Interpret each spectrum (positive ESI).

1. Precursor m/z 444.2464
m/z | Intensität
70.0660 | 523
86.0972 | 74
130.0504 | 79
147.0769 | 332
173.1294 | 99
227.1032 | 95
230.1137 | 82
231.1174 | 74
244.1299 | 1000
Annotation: Likely formula C19H33N5O7 ([M+H]+, ion C19H34N5O7+). (p = 0.95). RT 249 s.
Peaks:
  m/z 70.0660 C4H8N+
  m/z 86.0972 C5H12N+
  m/z 130.0504 C5H8NO3+
  m/z 147.0769 C5H11N2O3+
  m/z 173.1294 C8H17N2O2+
  m/z 227.1032 C10H15N2O4+
  m/z 230.1137 C9H16N3O4+
  m/z 244.1299 C10H18N3O4+

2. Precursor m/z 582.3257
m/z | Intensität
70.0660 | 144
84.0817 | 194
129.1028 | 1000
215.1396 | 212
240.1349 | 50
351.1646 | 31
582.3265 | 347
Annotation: Likely formula C26H43N7O8 ([M+H]+, ion C26H44N7O8+). Class: Polypeptides. (p = 0.92). RT 229 s.
Peaks:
  m/z 70.0660 C4H8N+
  m/z 84.0817 C5H10N+
  m/z 129.1028 C6H13N2O+
  m/z 215.1396 C10H19N2O3+
  m/z 240.1349 C11H18N3O3+
  m/z 582.3265 C26H44N7O8+ precursor
Chance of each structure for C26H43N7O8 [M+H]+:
  CC(C)C(NC(=O)C1CCCN1C(=O)C(CCCCN)NC(=O)C(CCC(N)=O)NC(=O)C1CCC(=O)N1)C(=O)O (in silico), p=0.21
  something else, p=0.79

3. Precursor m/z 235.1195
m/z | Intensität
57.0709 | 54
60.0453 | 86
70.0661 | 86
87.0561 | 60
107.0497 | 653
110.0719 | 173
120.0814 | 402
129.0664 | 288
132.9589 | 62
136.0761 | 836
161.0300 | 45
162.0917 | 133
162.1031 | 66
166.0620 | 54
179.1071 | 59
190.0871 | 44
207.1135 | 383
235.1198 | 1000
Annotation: Composition C11H15N4O2+; not identified further. Class: Carboxylic acids and derivatives. (p = 1.00). RT 212 s.
Peaks:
  m/z 57.0709 C4H9+ (loss of C7H6N4O2)
  m/z 60.0453 C2H6NO+ (loss of C9H9N3O)
  m/z 70.0661 C4H8N+ (loss of C7H7N3O2)
  m/z 87.0561 C3H7N2O+ (loss of C8H8N2O)
  m/z 107.0497 C7H7O+ (loss of C4H8N4O)
  m/z 110.0719 C5H8N3+ (loss of C6H7NO2)
  m/z 120.0814 C8H10N+ (loss of C3H5N3O2)
  m/z 129.0664 C5H9N2O2+ (loss of C6H6N2)
  m/z 136.0761 C8H10NO+ (loss of C3H5N3O)
  m/z 162.0917 C10H12NO+ (loss of CH3N3O)
  m/z 162.1031 C9H12N3+ (loss of C2H3NO2)
  m/z 166.0620 C7H8N3O2+ (loss of C4H7N)
  m/z 235.1198 C11H15N4O2+ precursor

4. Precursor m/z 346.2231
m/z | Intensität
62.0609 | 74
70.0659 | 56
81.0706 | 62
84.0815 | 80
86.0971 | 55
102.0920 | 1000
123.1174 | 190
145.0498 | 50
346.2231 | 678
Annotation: Likely formula C17H31NO6 ([M+H]+, ion C17H32NO6+). (p = 0.98). RT 239 s.
Peaks:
  m/z 62.0609 C2H8NO+
  m/z 70.0659 C4H8N+
  m/z 81.0706 C6H9+
  m/z 84.0815 C5H10N+
  m/z 86.0971 C5H12N+
  m/z 102.0920 C5H12NO+
  m/z 123.1174 C9H15+
  m/z 145.0498 C6H9O4+
  m/z 346.2231 C17H32NO6+ precursor
Chance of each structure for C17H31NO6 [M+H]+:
  CC1(C)CC(OC(=O)CCC(=O)OCCO)CC(C)(C)N1CCO (in silico), p=0.16
  CC1(C)CC(OCCOC(=O)CCC(=O)O)CC(C)(C)N1CCO (in silico), p=0.05
  something else, p=0.79

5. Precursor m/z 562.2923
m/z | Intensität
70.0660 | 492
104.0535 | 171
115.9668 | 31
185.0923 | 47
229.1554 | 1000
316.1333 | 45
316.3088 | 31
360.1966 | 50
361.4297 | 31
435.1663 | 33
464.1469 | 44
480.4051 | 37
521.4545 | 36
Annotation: Likely formula C24H43N5O8S ([M+H]+, ion C24H44N5O8S+). (p = 0.93). RT 234 s.
Peaks:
  m/z 70.0660 C4H8N+
  m/z 104.0535 C4H10NS+
  m/z 185.0923 C8H13N2O3+
  m/z 229.1554 C11H21N2O3+
  m/z 316.1333 C13H22N3O4S+
  m/z 360.1966 C16H30N3O4S+
Chance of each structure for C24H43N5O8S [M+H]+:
  CSCCC(NC(=O)C(NC(=O)C(N)C(C)O)C(C)O)C(=O)N1CCCC1C(=O)NC(CC(C)C)C(=O)O (in silico), p=0.07
  CCC(C)C(NC(=O)C1CCCN1C(=O)C(CCSC)NC(=O)C(NC(=O)C(N)C(C)O)C(C)O)C(=O)O (in silico), p=0.05
  something else, p=0.88

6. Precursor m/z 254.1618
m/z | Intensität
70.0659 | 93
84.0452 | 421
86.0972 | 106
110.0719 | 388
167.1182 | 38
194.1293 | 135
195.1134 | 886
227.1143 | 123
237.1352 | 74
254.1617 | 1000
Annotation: Likely formula C11H19N5O2 ([M+H]+, ion C11H20N5O2+). (p = 0.85). RT 208 s.
Peaks:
  m/z 70.0659 C4H8N+ (loss of C7H12N4O2)
  m/z 84.0452 C4H6NO+ (loss of C7H14N4O)
  m/z 86.0972 C5H12N+ (loss of C6H8N4O2)
  m/z 110.0719 C5H8N3+ (loss of C6H12N2O2)
  m/z 167.1182 C9H15N2O+ (loss of C2H5N3O)
  m/z 194.1293 C10H16N3O+ (loss of CH4N2O)
  m/z 195.1134 C10H15N2O2+ (loss of CH5N3)
  m/z 237.1352 C11H17N4O2+ (loss of NH3)
  m/z 254.1617 C11H20N5O2+ precursor
Chance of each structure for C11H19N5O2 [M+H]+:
  Verpacamide A, NC(N)=NCCCC1NC(=O)C2CCCN2C1=O, p=0.23
  something else, p=0.77

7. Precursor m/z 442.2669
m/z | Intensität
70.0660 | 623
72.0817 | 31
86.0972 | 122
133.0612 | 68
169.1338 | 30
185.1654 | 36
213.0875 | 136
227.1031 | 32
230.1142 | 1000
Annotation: Likely formula C20H35N5O6 ([M+H]+, ion C20H36N5O6+). (p = 0.99). RT 229 s.
Peaks:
  m/z 70.0660 C4H8N+
  m/z 86.0972 C5H12N+
  m/z 133.0612 C4H9N2O3+
  m/z 213.0875 C9H13N2O4+
  m/z 230.1142 C9H16N3O4+
Chance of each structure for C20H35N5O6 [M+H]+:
  CC(C)CC(N)C(=O)NC(C(=O)N1CCCC1C(=O)NC(CC(N)=O)C(=O)O)C(C)C (in silico), p=0.07
  CCC(C)C(N)C(=O)NC(C(=O)N1CCCC1C(=O)NC(CC(N)=O)C(=O)O)C(C)C (in silico), p=0.04
  something else, p=0.89

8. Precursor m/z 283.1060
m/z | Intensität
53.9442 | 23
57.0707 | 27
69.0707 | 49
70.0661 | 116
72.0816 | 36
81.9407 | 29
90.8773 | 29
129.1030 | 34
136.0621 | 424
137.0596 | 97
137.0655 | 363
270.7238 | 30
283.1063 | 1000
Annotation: [M+Na]+ of C14H16N2O3: cyclo(tyrosyl-prolyl), O=C1NC(Cc2ccc(O)cc2)C(=O)N2CCCC12, or an isomer much like it. This ion alone may not settle the call. (p = 0.93). RT 230 s.
Peaks:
  m/z 57.0707 C4H9+
  m/z 69.0707 C5H9+
  m/z 70.0661 C4H8N+
  m/z 72.0816 C4H10N+
  m/z 129.1030 C6H13N2O+ (loss of C8H3NaO2)
  m/z 137.0596 C8H9O2+ (loss of C6H7N2NaO)
  m/z 283.1063 C14H16N2NaO3+ precursor

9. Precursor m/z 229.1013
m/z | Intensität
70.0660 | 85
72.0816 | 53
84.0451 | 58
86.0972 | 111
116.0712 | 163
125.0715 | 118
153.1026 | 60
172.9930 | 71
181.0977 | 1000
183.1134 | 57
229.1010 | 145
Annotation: Likely formula C10H16N2O2S ([M+H]+, ion C10H17N2O2S+). (p = 0.99). RT 231 s.
Peaks:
  m/z 70.0660 C4H8N+ (loss of C6H9NO2S)
  m/z 72.0816 C4H10N+ (loss of C6H7NO2S)
  m/z 84.0451 C4H6NO+ (loss of C6H11NOS)
  m/z 86.0972 C5H12N+ (loss of C5H5NO2S)
  m/z 116.0712 C5H10NO2+ (loss of C5H7NS)
  m/z 125.0715 C6H9N2O+ (loss of C4H8OS)
  m/z 153.1026 C8H13N2O+ (loss of C2H4OS)
  m/z 181.0977 C9H13N2O2+ (loss of CH4S)
  m/z 183.1134 C9H15N2O2+ (loss of CH2S)
  m/z 229.1010 C10H17N2O2S+ precursor
Chance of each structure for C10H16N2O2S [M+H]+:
  cyclo(methionylpropyl), CSCCC1NC(=O)C2CCCN2C1=O, p=0.30
  something else, p=0.70

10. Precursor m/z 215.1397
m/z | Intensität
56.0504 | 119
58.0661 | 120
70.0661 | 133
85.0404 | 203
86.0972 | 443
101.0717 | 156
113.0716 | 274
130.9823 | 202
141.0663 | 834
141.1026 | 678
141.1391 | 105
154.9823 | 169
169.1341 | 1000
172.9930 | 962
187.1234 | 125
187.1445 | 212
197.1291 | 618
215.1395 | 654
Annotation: Likely formula C10H18N2O3 ([M+H]+, ion C10H19N2O3+). (p = 0.97). RT 236 s.
Peaks:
  m/z 56.0504 C3H6N+ (loss of C7H13NO3)
  m/z 58.0661 C3H8N+ (loss of C7H11NO3)
  m/z 70.0661 C4H8N+ (loss of C6H11NO3)
  m/z 85.0404 C3H5N2O+ (loss of C7H14O2)
  m/z 86.0972 C5H12N+ (loss of C5H7NO3)
  m/z 101.0717 C4H9N2O+ (loss of C6H10O2)
  m/z 113.0716 C5H9N2O+ (loss of C5H10O2)
  m/z 141.0663 C6H9N2O2+ (loss of C4H10O)
  m/z 141.1026 C7H13N2O+ (loss of C3H6O2)
  m/z 141.1391 C8H17N2+ (loss of C2H2O3)
  m/z 169.1341 C9H17N2O+ (loss of CH2O2)
  m/z 187.1445 C9H19N2O2+ (loss of CO)
  m/z 197.1291 C10H17N2O2+ (loss of H2O)
  m/z 215.1395 C10H19N2O3+ precursor
Chance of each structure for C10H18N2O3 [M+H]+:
  CC(C)CC1NC(=O)C(C(C)O)NC1=O, p=0.13
  3-butan-2-yl-6-(1-hydroxyethyl)piperazine-2,5-dione, CCC(C)C1NC(=O)C(C(C)O)NC1=O (in silico), p=0.07
  CC(C)CC1NC(C(C)C(=O)O)NC1=O, p=0.03
  something else, p=0.77

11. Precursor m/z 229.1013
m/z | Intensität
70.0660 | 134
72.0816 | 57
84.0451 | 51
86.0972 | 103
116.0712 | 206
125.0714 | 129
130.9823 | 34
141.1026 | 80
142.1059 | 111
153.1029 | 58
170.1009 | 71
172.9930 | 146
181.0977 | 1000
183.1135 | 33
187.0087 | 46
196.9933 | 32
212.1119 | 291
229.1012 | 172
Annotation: Likely formula C10H16N2O2S ([M+H]+, ion C10H17N2O2S+). (p = 0.98). RT 211 s.
Peaks:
  m/z 70.0660 C4H8N+ (loss of C6H9NO2S)
  m/z 72.0816 C4H10N+ (loss of C6H7NO2S)
  m/z 84.0451 C4H6NO+ (loss of C6H11NOS)
  m/z 86.0972 C5H12N+ (loss of C5H5NO2S)
  m/z 116.0712 C5H10NO2+ (loss of C5H7NS)
  m/z 125.0714 C6H9N2O+ (loss of C4H8OS)
  m/z 141.1026 C7H13N2O+ (loss of C3H4OS)
  m/z 153.1029 C8H13N2O+ (loss of C2H4OS)
  m/z 170.1009 C9H16NS+ (loss of CHNO2)
  m/z 181.0977 C9H13N2O2+ (loss of CH4S)
  m/z 229.1012 C10H17N2O2S+ precursor
Chance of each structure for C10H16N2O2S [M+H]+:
  cyclo(methionylpropyl), CSCCC1NC(=O)C2CCCN2C1=O, p=0.30
  something else, p=0.70

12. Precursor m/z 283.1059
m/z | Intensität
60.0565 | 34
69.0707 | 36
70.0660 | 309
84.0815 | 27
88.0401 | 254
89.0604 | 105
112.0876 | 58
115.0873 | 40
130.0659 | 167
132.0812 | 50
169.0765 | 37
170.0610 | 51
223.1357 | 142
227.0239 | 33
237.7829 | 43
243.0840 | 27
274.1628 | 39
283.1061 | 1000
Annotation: [M+Na]+ of C14H16N2O3: cyclo(tyrosyl-prolyl), O=C1NC(Cc2ccc(O)cc2)C(=O)N2CCCC12, or an isomer much like it. This ion alone may not settle the call. (p = 0.93). RT 250 s.
Peaks:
  m/z 69.0707 C5H9+
  m/z 70.0660 C4H8N+
  m/z 84.0815 C5H10N+ (loss of C9H6NNaO3)
  m/z 88.0401 C3H6NO2+ (loss of C11H10NNaO)
  m/z 115.0873 C5H11N2O+ (loss of C9H5NaO2)
  m/z 130.0659 C9H8N+ (loss of C5H8NNaO3)
  m/z 132.0812 C9H10N+ (loss of C5H6NNaO3)
  m/z 169.0765 C11H9N2+ (loss of C3H7NaO3)
  m/z 170.0610 C11H8NO+ (loss of C3H8NNaO2)
  m/z 283.1061 C14H16N2NaO3+ precursor

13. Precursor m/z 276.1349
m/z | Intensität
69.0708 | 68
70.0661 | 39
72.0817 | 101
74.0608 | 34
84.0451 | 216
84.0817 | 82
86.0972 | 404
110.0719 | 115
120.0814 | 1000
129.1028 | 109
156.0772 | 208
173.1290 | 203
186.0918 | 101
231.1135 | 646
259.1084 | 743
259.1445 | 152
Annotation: Composition C14H18N3O3+; not identified further. (p = 1.00). RT 236 s.
Peaks:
  m/z 69.0708 C5H9+
  m/z 72.0817 C4H10N+
  m/z 84.0451 C4H6NO+ (loss of C10H12N2O2)
  m/z 84.0817 C5H10N+ (loss of C9H8N2O3)
  m/z 86.0972 C5H12N+ (loss of C9H6N2O3)
  m/z 110.0719 C5H8N3+ (loss of C9H10O3)
  m/z 120.0814 C8H10N+ (loss of C6H8N2O3)
  m/z 129.1028 C6H13N2O+ (loss of C8H5NO2)
  m/z 156.0772 C6H10N3O2+ (loss of C8H8O)
  m/z 186.0918 C12H12NO+ (loss of C2H6N2O2)
  m/z 231.1135 C13H15N2O2+ (loss of CH3NO)
  m/z 259.1084 C14H15N2O3+ (loss of NH3)
Chance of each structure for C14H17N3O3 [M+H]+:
  Cyclo(S-Phe-S-Gln), NC(=O)CCC1NC(=O)C(Cc2ccccc2)NC1=O, p=0.30
  something else, p=0.70

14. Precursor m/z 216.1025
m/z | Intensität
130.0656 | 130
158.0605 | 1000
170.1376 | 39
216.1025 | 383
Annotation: Likely formula C13H13NO2 ([M+H]+, ion C13H14NO2+). (p = 0.98). RT 207 s.
Peaks:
  m/z 130.0656 C9H8N+ (loss of C4H6O2)
  m/z 158.0605 C10H8NO+ (loss of C3H6O)
  m/z 216.1025 C13H14NO2+ precursor

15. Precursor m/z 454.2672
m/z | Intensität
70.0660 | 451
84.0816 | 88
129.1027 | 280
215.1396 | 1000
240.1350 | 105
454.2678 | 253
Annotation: Composition C21H36N5O6+; not identified further. (p = 0.99). RT 225 s.
Peaks:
  m/z 70.0660 C4H8N+
  m/z 84.0816 C5H10N+
  m/z 129.1027 C6H13N2O+
  m/z 215.1396 C10H19N2O3+
  m/z 240.1350 C11H18N3O3+
  m/z 454.2678 C21H36N5O6+ precursor

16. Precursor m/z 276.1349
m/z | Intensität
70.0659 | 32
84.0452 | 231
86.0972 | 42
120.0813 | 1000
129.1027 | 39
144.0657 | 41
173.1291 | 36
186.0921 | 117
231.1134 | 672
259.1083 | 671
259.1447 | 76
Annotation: Composition C14H18N3O3+; not identified further. (p = 1.00). RT 215 s.
Peaks:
  m/z 84.0452 C4H6NO+ (loss of C10H12N2O2)
  m/z 86.0972 C5H12N+ (loss of C9H6N2O3)
  m/z 120.0813 C8H10N+ (loss of C6H8N2O3)
  m/z 144.0657 C6H10NO3+ (loss of C8H8N2)
  m/z 186.0921 C12H12NO+ (loss of C2H6N2O2)
  m/z 231.1134 C13H15N2O2+ (loss of CH3NO)
  m/z 259.1083 C14H15N2O3+ (loss of NH3)
Chance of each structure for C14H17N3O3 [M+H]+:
  Cyclo(S-Phe-S-Gln), NC(=O)CCC1NC(=O)C(Cc2ccccc2)NC1=O, p=0.30
  something else, p=0.70

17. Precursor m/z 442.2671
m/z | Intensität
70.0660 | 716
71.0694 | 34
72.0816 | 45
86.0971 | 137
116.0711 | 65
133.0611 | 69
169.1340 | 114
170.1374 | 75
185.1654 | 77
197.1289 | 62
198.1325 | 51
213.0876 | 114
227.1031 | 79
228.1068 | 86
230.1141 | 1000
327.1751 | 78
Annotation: Likely formula C20H35N5O6 ([M+H]+, ion C20H36N5O6+). (p = 0.97). RT 249 s.
Peaks:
  m/z 70.0660 C4H8N+
  m/z 72.0816 C4H10N+
  m/z 86.0971 C5H12N+
  m/z 116.0711 C5H10NO2+
  m/z 133.0611 C4H9N2O3+
  m/z 169.1340 C9H17N2O+
  m/z 185.1654 C10H21N2O+
  m/z 197.1289 C10H17N2O2+
  m/z 213.0876 C9H13N2O4+
  m/z 227.1031 C10H15N2O4+
  m/z 230.1141 C9H16N3O4+
Chance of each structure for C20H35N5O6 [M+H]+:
  CC(C)CC(N)C(=O)NC(C(=O)N1CCCC1C(=O)NC(CC(N)=O)C(=O)O)C(C)C (in silico), p=0.07
  CCC(C)C(N)C(=O)NC(C(=O)N1CCCC1C(=O)NC(CC(N)=O)C(=O)O)C(C)C (in silico), p=0.04
  something else, p=0.89

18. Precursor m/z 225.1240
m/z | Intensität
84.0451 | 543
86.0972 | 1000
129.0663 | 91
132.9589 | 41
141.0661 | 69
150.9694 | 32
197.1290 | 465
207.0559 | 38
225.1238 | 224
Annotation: Composition C11H17N2O3+; not identified further. (p = 1.00). RT 243 s.
Peaks:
  m/z 84.0451 C4H6NO+ (loss of C7H11NO2)
  m/z 86.0972 C5H12N+ (loss of C6H5NO3)
  m/z 129.0663 C5H9N2O2+ (loss of C6H8O)
  m/z 141.0661 C6H9N2O2+ (loss of C5H8O)
  m/z 197.1290 C10H17N2O2+ (loss of CO)
  m/z 225.1238 C11H17N2O3+ precursor
Chance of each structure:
  Pyroglutamylleucine, CC(C)CC(NC(=O)C1CCC(=O)N1)C(=O)O as [M+H-H2O]+, p=0.14
  CC(C)CC1NC(=O)C(CCC(=O)O)NC1=O as [M+H-H2O]+, p=0.13
  CC(C)CC1NC(=O)C2CC(=O)CN2C1=O as [M+H]+ (in silico), p=0.03
  something else, p=0.70

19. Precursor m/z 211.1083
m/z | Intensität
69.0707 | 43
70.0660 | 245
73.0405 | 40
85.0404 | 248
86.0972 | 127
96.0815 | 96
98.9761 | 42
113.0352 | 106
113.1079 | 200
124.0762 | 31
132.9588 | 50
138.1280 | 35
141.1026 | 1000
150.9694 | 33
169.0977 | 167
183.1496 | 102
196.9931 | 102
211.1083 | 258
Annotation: Composition C10H15N2O3+; not identified further. Class: Carboxylic acids and derivatives. (p = 0.99). RT 254 s.
Peaks:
  m/z 69.0707 C5H9+ (loss of C5H6N2O3)
  m/z 70.0660 C4H8N+ (loss of C6H7NO3)
  m/z 85.0404 C3H5N2O+ (loss of C7H10O2)
  m/z 86.0972 C5H12N+ (loss of C5H3NO3)
  m/z 96.0815 C6H10N+ (loss of C4H5NO3)
  m/z 113.0352 C4H5N2O2+ (loss of C6H10O)
  m/z 113.1079 C6H13N2+ (loss of C4H2O3)
  m/z 141.1026 C7H13N2O+ (loss of C3H2O2)
  m/z 169.0977 C8H13N2O2+ (loss of C2H2O)
  m/z 211.1083 C10H15N2O3+ precursor

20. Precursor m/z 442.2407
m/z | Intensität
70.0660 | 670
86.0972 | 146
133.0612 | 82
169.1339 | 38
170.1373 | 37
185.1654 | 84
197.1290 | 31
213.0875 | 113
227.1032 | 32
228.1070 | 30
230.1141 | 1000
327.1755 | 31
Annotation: Not annotated. RT 244 s.

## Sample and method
Organism: Erwinia endophytica
Instrument: Q Exactive
Preparation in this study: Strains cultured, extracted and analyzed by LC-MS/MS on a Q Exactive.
Strain: BSTT30
Study: Tiny Earth JGI strains Batch 1
